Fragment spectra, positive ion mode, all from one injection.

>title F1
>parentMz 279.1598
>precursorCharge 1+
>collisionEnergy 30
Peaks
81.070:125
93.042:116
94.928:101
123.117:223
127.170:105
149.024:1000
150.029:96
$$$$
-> Likely formula C16H22O4 ([M+H]+, ion C16H23O4+). tR 226 s.
Ranked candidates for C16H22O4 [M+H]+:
- Dibutyl phthalate, CCCCOC(=O)c1ccccc1C(=O)OCCCC: 34%
- none of these: 66%
Peaks:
- 149.024 C8H5O3+ loss of C8H18O
- 123.117 C9H15+ loss of C7H8O4
- 81.070 C6H9+ loss of C10H14O4

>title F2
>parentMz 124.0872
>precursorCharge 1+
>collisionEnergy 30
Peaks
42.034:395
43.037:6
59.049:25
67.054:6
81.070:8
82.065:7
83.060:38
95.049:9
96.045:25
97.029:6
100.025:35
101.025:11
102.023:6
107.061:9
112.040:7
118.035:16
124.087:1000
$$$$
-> Likely formula C6H9N3 ([M+H]+, ion C6H10N3+). tR 227 s.
Ranked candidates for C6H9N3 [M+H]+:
- 2,4,6-trimethyl-1,3,5-triazine, Cc1nc(C)nc(C)n1: 43%
- 3,3'-Iminobispropanenitrile, N#CCCNCCC#N: 10%
- 2,5-dimethylpyrimidin-4-amine, Cc1ncc(C)c(N)n1: 3%
- none of these: 44%
Peaks:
- 124.087 C6H10N3+ precursor
- 83.060 C4H7N2+ loss of C2H3N
- 42.034 C2H4N+ loss of C4H6N2

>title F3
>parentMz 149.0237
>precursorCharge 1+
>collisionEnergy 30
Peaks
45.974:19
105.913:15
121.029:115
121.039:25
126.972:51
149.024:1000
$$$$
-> Ion formula C8H5O3+; adduct and structure open. tR 227 s.
Peaks:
- 149.024 C8H5O3+ precursor
- 121.029 C7H5O2+ loss of CO

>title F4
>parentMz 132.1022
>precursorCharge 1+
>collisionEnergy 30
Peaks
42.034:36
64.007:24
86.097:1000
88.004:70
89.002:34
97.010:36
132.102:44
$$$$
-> Likely formula C6H13NO2 ([M+H]+, ion C6H14NO2+). tR 227 s.
Ranked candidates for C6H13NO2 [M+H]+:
- Leucine, CC(C)CC(N)C(=O)O: 13%
- Isoleucine, CCC(C)C(N)C(=O)O: 6%
- Norleucine, CCCCC(N)C(=O)O: 4%
- none of these: 77%
Peaks:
- 132.102 C6H14NO2+ precursor
- 86.097 C5H12N+ loss of CH2O2

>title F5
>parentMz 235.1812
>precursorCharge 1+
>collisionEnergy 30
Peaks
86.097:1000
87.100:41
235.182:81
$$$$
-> Likely formula C14H22N2O ([M+H]+, ion C14H23N2O+). tR 229 s.
Peaks:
- 235.182 C14H23N2O+ precursor
- 86.097 C5H12N+ loss of C9H11NO

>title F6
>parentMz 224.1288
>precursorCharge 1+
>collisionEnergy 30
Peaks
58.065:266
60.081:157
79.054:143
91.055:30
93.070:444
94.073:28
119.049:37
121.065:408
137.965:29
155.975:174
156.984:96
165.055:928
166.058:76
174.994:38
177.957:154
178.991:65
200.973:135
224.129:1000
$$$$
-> Ion formula C12H18NO3+; adduct and structure open. tR 230 s.
Peaks:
- 224.129 C12H18NO3+ precursor
- 165.055 C9H9O3+ loss of C3H9N
- 121.065 C8H9O+ loss of C4H9NO2
- 93.070 C7H9+ loss of C5H9NO3
- 79.054 C6H7+ loss of C6H11NO3
- 60.081 C3H10N+ loss of C9H8O3
- 58.065 C3H8N+ loss of C9H10O3

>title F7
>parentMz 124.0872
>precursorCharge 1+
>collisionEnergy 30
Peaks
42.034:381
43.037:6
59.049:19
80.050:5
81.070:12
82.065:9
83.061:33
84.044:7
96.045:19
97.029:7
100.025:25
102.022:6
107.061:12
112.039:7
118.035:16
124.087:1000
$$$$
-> Likely formula C6H9N3 ([M+H]+, ion C6H10N3+). tR 231 s.
Ranked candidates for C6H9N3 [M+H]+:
- 2,4,6-trimethyl-1,3,5-triazine, Cc1nc(C)nc(C)n1: 43%
- 3,3'-Iminobispropanenitrile, N#CCCNCCC#N: 10%
- 2,5-dimethylpyrimidin-4-amine, Cc1ncc(C)c(N)n1: 3%
- none of these: 44%
Peaks:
- 124.087 C6H10N3+ precursor
- 83.061 C4H7N2+ loss of C2H3N
- 42.034 C2H4N+ loss of C4H6N2

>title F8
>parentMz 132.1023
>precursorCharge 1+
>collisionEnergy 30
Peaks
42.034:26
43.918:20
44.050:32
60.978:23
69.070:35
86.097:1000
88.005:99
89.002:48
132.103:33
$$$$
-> Likely formula C6H13NO2 ([M+H]+, ion C6H14NO2+). Likely class: Carboxylic acids and derivatives. tR 231 s.
Ranked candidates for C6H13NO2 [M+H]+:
- Leucine, CC(C)CC(N)C(=O)O: 13%
- Isoleucine, CCC(C)C(N)C(=O)O: 6%
- Norleucine, CCCCC(N)C(=O)O: 4%
- none of these: 77%
Peaks:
- 132.103 C6H14NO2+ precursor
- 86.097 C5H12N+ loss of CH2O2

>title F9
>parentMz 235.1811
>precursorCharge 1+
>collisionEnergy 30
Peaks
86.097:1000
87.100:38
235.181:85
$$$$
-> Likely formula C14H22N2O ([M+H]+, ion C14H23N2O+). tR 233 s.
Peaks:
- 235.181 C14H23N2O+ precursor
- 86.097 C5H12N+ loss of C9H11NO

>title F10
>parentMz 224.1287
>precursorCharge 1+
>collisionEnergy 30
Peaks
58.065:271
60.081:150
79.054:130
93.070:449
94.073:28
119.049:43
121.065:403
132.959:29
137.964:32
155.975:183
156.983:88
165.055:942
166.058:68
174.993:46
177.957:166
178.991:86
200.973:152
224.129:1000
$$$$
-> Ion formula C12H18NO3+; adduct and structure open. tR 234 s.
Peaks:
- 224.129 C12H18NO3+ precursor
- 165.055 C9H9O3+ loss of C3H9N
- 121.065 C8H9O+ loss of C4H9NO2
- 119.049 C8H7O+ loss of C4H11NO2
- 93.070 C7H9+ loss of C5H9NO3
- 79.054 C6H7+ loss of C6H11NO3
- 60.081 C3H10N+ loss of C9H8O3
- 58.065 C3H8N+ loss of C9H10O3

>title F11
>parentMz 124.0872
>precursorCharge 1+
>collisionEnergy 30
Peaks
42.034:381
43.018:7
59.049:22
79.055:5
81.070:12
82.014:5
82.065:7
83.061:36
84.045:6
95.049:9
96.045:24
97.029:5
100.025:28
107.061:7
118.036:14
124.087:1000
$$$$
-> Likely formula C6H9N3 ([M+H]+, ion C6H10N3+). tR 235 s.
Ranked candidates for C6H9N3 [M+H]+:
- 2,4,6-trimethyl-1,3,5-triazine, Cc1nc(C)nc(C)n1: 43%
- 3,3'-Iminobispropanenitrile, N#CCCNCCC#N: 10%
- 2,5-dimethylpyrimidin-4-amine, Cc1ncc(C)c(N)n1: 3%
- none of these: 44%
Peaks:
- 124.087 C6H10N3+ precursor
- 83.061 C4H7N2+ loss of C2H3N
- 42.034 C2H4N+ loss of C4H6N2

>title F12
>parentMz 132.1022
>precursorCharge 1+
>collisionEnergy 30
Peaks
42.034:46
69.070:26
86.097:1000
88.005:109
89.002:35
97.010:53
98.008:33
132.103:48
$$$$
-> Likely formula C6H13NO2 ([M+H]+, ion C6H14NO2+). tR 236 s.
Ranked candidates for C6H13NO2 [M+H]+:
- Leucine, CC(C)CC(N)C(=O)O: 13%
- Isoleucine, CCC(C)C(N)C(=O)O: 6%
- Norleucine, CCCCC(N)C(=O)O: 4%
- none of these: 77%
Peaks:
- 132.103 C6H14NO2+ precursor
- 86.097 C5H12N+ loss of CH2O2
- 42.034 C2H4N+ loss of C4H10O2

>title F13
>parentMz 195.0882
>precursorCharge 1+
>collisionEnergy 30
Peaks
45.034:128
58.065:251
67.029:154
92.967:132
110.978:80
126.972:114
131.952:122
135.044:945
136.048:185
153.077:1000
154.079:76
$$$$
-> Ion formula C8H11N4O2+; adduct and structure open. tR 237 s.
Peaks:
- 153.077 C6H9N4O+ loss of C2H2O
- 67.029 C3H3N2+ loss of C5H8N2O2
- 58.065 C3H8N+ loss of C5H3N3O2
- 45.034 C2H5O+ loss of C6H6N4O

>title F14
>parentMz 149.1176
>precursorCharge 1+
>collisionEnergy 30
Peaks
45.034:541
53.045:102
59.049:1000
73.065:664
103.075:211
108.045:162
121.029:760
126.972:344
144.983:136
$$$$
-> Likely formula C7H16O3 ([M+H]+, ion C7H17O3+). tR 238 s.
Ranked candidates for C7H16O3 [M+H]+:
- 1-ethoxy-2-(2-methoxyethoxy)ethane, CCOCCOCCOC: 46%
- none of these: 54%
Peaks:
- 103.075 C5H11O2+ loss of C2H6O
- 73.065 C4H9O+ loss of C3H8O2
- 59.049 C3H7O+ loss of C4H10O2
- 45.034 C2H5O+ loss of C5H12O2

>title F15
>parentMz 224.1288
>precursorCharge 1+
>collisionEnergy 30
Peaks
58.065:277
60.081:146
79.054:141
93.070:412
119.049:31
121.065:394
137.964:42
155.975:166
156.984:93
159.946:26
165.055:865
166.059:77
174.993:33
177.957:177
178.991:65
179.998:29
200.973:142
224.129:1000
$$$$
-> Ion formula C12H18NO3+; adduct and structure open. tR 239 s.
Peaks:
- 224.129 C12H18NO3+ precursor
- 165.055 C9H9O3+ loss of C3H9N
- 121.065 C8H9O+ loss of C4H9NO2
- 93.070 C7H9+ loss of C5H9NO3
- 79.054 C6H7+ loss of C6H11NO3
- 60.081 C3H10N+ loss of C9H8O3
- 58.065 C3H8N+ loss of C9H10O3

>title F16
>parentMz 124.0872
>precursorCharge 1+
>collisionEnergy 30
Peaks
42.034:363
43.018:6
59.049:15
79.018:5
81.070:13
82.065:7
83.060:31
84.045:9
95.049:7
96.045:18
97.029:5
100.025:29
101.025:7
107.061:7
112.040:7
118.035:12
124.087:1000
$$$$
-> Likely formula C6H9N3 ([M+H]+, ion C6H10N3+). tR 239 s.
Ranked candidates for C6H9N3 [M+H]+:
- 2,4,6-trimethyl-1,3,5-triazine, Cc1nc(C)nc(C)n1: 43%
- 3,3'-Iminobispropanenitrile, N#CCCNCCC#N: 10%
- 2,5-dimethylpyrimidin-4-amine, Cc1ncc(C)c(N)n1: 3%
- none of these: 44%
Peaks:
- 124.087 C6H10N3+ precursor
- 83.060 C4H7N2+ loss of C2H3N
- 42.034 C2H4N+ loss of C4H6N2

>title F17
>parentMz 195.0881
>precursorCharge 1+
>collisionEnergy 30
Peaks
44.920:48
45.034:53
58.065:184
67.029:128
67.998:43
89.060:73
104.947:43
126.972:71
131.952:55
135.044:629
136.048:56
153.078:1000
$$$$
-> Ion formula C8H11N4O2+; adduct and structure open. tR 241 s.
Peaks:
- 153.078 C6H9N4O+ loss of C2H2O
- 67.029 C3H3N2+ loss of C5H8N2O2
- 58.065 C3H8N+ loss of C5H3N3O2
- 45.034 C2H5O+ loss of C6H6N4O

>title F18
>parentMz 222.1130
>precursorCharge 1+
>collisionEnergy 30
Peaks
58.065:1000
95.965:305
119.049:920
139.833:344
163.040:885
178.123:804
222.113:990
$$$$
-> Ion formula C12H16NO3+; adduct and structure open. tR 241 s.
Ranked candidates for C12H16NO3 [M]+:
- C[N+](C)(C)CC(=O)c1ccc(C(=O)O)cc1 (in silico): 9%
- C[N+](C)(C)C(C(=O)O)C(=O)c1ccccc1 (in silico): 7%
- none of these: 84%
Peaks:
- 222.113 C12H16NO3+ precursor
- 178.123 C11H16NO+ loss of CO2
- 163.040 C9H7O3+ loss of C3H9N
- 119.049 C8H7O+ loss of C4H9NO2
- 58.065 C3H8N+ loss of C9H8O3

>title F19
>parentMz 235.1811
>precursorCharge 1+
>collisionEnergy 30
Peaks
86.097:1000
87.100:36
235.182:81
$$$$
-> Likely formula C14H22N2O ([M+H]+, ion C14H23N2O+). tR 241 s.
Peaks:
- 235.182 C14H23N2O+ precursor
- 86.097 C5H12N+ loss of C9H11NO

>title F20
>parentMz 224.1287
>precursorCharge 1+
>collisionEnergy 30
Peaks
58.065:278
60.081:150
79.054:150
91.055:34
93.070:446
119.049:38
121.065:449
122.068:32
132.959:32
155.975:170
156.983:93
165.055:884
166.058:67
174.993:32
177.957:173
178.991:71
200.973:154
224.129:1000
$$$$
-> Ion formula C12H18NO3+; adduct and structure open. tR 243 s.
Peaks:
- 224.129 C12H18NO3+ precursor
- 165.055 C9H9O3+ loss of C3H9N
- 121.065 C8H9O+ loss of C4H9NO2
- 119.049 C8H7O+ loss of C4H11NO2
- 93.070 C7H9+ loss of C5H9NO3
- 79.054 C6H7+ loss of C6H11NO3
- 60.081 C3H10N+ loss of C9H8O3
- 58.065 C3H8N+ loss of C9H10O3

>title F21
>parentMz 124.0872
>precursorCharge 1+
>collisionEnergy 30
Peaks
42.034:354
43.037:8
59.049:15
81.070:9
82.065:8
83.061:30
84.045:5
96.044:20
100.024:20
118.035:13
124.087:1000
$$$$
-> Likely formula C6H9N3 ([M+H]+, ion C6H10N3+). tR 243 s.
Ranked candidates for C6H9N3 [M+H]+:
- 2,4,6-trimethyl-1,3,5-triazine, Cc1nc(C)nc(C)n1: 43%
- 3,3'-Iminobispropanenitrile, N#CCCNCCC#N: 10%
- 2,5-dimethylpyrimidin-4-amine, Cc1ncc(C)c(N)n1: 3%
- none of these: 44%
Peaks:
- 124.087 C6H10N3+ precursor
- 83.061 C4H7N2+ loss of C2H3N
- 42.034 C2H4N+ loss of C4H6N2

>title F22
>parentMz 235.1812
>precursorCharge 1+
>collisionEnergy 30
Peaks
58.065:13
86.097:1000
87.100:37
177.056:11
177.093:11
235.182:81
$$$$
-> Likely formula C14H22N2O ([M+H]+, ion C14H23N2O+). tR 246 s.
Peaks:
- 235.182 C14H23N2O+ precursor
- 86.097 C5H12N+ loss of C9H11NO

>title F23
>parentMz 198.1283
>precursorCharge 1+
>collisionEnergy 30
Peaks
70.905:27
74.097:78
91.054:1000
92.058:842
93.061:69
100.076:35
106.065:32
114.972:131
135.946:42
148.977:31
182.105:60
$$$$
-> Ion formula C14H16N+; adduct and structure open. tR 246 s.
Peaks:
- 91.054 C7H7+ loss of C7H9N

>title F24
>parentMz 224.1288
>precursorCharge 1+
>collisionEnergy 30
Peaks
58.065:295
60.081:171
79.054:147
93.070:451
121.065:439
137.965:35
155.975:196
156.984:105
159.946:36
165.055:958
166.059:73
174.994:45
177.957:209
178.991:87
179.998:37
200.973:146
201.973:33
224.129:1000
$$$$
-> Ion formula C12H18NO3+; adduct and structure open. tR 247 s.
Peaks:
- 224.129 C12H18NO3+ precursor
- 165.055 C9H9O3+ loss of C3H9N
- 121.065 C8H9O+ loss of C4H9NO2
- 93.070 C7H9+ loss of C5H9NO3
- 79.054 C6H7+ loss of C6H11NO3
- 60.081 C3H10N+ loss of C9H8O3
- 58.065 C3H8N+ loss of C9H10O3

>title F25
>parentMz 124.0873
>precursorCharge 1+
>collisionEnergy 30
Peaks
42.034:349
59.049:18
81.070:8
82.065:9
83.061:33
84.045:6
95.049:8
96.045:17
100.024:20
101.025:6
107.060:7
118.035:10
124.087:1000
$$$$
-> Likely formula C6H9N3 ([M+H]+, ion C6H10N3+). tR 247 s.
Ranked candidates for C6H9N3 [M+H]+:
- 2,4,6-trimethyl-1,3,5-triazine, Cc1nc(C)nc(C)n1: 43%
- 3,3'-Iminobispropanenitrile, N#CCCNCCC#N: 10%
- 2,5-dimethylpyrimidin-4-amine, Cc1ncc(C)c(N)n1: 3%
- none of these: 44%
Peaks:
- 124.087 C6H10N3+ precursor
- 83.061 C4H7N2+ loss of C2H3N
- 42.034 C2H4N+ loss of C4H6N2

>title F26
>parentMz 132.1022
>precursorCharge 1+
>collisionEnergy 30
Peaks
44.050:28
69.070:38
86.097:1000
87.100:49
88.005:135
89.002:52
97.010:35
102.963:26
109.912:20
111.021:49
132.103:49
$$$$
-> Likely formula C6H13NO2 ([M+H]+, ion C6H14NO2+). Likely class: Carboxylic acids and derivatives. tR 249 s.
Ranked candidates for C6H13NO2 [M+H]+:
- Leucine, CC(C)CC(N)C(=O)O: 13%
- Isoleucine, CCC(C)C(N)C(=O)O: 6%
- Norleucine, CCCCC(N)C(=O)O: 4%
- none of these: 77%
Peaks:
- 132.103 C6H14NO2+ precursor
- 86.097 C5H12N+ loss of CH2O2

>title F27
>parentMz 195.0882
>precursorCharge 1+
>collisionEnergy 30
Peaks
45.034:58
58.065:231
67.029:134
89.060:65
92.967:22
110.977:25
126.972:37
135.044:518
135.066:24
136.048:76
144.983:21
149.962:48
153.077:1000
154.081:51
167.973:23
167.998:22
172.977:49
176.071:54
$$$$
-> Ion formula C8H11N4O2+; adduct and structure open. tR 249 s.
Peaks:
- 153.077 C6H9N4O+ loss of C2H2O
- 67.029 C3H3N2+ loss of C5H8N2O2
- 58.065 C3H8N+ loss of C5H3N3O2
- 45.034 C2H5O+ loss of C6H6N4O

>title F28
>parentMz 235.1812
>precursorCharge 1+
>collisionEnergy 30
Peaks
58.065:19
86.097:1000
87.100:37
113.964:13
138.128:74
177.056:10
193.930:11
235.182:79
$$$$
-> Likely formula C14H22N2O ([M+H]+, ion C14H23N2O+). tR 250 s.
Peaks:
- 235.182 C14H23N2O+ precursor
- 138.128 C9H16N+ loss of C5H7NO
- 86.097 C5H12N+ loss of C9H11NO

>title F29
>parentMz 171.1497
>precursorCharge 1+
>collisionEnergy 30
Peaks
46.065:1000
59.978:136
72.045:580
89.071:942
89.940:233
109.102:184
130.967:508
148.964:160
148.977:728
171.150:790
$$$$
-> Ion formula C9H19N2O+; adduct and structure open. tR 250 s.
Ranked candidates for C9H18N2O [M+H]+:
- 3-Cyclohexyl-1,1-dimethylurea, CN(C)C(=O)NC1CCCCC1: 11%
- none of these: 89%
Peaks:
- 171.150 C9H19N2O+ precursor
- 109.102 C8H13+ loss of CH6N2O
- 89.071 C3H9N2O+ loss of C6H10
- 72.045 C3H6NO+ loss of C6H13N
- 46.065 C2H8N+ loss of C7H11NO

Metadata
MS platform: Thermo Orbitrap Exploris 120
Study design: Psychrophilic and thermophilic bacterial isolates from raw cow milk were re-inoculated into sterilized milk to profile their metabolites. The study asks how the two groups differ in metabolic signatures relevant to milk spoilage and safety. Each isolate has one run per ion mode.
Material: sterilized milk culture
Group: thermophile
Method: positive ion mode
Treatment: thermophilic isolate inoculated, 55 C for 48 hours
Strain: isolate GR1
Dataset: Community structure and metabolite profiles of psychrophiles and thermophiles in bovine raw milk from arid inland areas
